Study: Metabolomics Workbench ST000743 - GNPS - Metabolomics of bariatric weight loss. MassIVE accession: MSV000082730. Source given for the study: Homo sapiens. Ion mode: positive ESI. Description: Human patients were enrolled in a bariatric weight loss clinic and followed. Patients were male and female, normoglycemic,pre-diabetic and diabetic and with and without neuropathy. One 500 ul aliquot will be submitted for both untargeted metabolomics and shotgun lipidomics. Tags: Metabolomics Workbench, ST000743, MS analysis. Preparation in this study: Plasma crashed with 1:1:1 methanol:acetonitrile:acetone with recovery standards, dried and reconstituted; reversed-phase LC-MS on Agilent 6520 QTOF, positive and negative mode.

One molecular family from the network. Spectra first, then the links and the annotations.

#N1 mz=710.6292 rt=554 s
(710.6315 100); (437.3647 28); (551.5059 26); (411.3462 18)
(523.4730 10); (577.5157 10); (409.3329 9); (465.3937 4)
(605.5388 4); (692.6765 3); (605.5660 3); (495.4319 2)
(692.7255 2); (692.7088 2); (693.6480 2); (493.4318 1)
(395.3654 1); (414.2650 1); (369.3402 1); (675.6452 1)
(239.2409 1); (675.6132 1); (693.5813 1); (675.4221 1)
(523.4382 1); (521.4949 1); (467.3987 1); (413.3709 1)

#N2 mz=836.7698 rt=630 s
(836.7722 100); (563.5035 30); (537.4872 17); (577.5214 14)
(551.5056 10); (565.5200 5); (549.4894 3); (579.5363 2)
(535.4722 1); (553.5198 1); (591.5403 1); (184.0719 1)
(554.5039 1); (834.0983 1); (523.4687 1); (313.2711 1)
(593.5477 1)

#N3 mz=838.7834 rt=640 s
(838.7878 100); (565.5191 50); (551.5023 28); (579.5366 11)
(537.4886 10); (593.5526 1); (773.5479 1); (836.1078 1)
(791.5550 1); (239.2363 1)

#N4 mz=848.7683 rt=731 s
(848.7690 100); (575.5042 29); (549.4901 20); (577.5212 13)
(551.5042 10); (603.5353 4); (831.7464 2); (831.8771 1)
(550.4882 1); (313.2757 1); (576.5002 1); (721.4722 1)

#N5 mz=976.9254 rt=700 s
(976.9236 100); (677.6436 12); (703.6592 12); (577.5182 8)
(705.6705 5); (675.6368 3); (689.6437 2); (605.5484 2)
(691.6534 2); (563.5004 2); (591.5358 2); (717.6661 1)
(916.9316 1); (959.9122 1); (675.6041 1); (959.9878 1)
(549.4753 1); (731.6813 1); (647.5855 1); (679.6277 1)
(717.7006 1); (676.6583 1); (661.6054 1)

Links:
N2 to N4: +11.9985, +C
N2 to N3: +2.0136, +H2
N2 to N5: +140.1556, +C10H20
N1 to N2: +126.1406, +C9H18

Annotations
N2: Fragments: 563.5035 C36H67O4+, 537.4872 C34H65O4+. [M+NH4]+ of TG 49:1, C52H98O6 (rule-based lipid annotation).
N4: Assigned ions: 577.5212 C37H69O4+, 575.5042 C37H67O4+, 551.5042 C35H67O4+, 549.4901 C35H65O4+. triacylglycerol; TG 50:2; C53H98O6; [M+NH4]+.
N3: Level 3: TG 49:0 | C52H100O6 | [M+NH4]+.
N5: Fragment formulas: 703.6592 C46H87O4+, 689.6437 C45H85O4+, 677.6436 C44H85O4+, 605.5484 C39H73O4+, 577.5182 C37H69O4+, 563.5004 C36H67O4+. [M+NH4]+ of TG 59:1, C62H118O6 (rule-based lipid annotation).
N1: Fragment formulas: 577.5157 C37H69O4+, 551.5059 C35H67O4+, 523.4730 C33H63O4+, 437.3647 C27H49O4+, 411.3462 C25H47O4+, 409.3329 C25H45O4+. Level 3: TG 40:1 | C43H80O6 | [M+NH4]+.
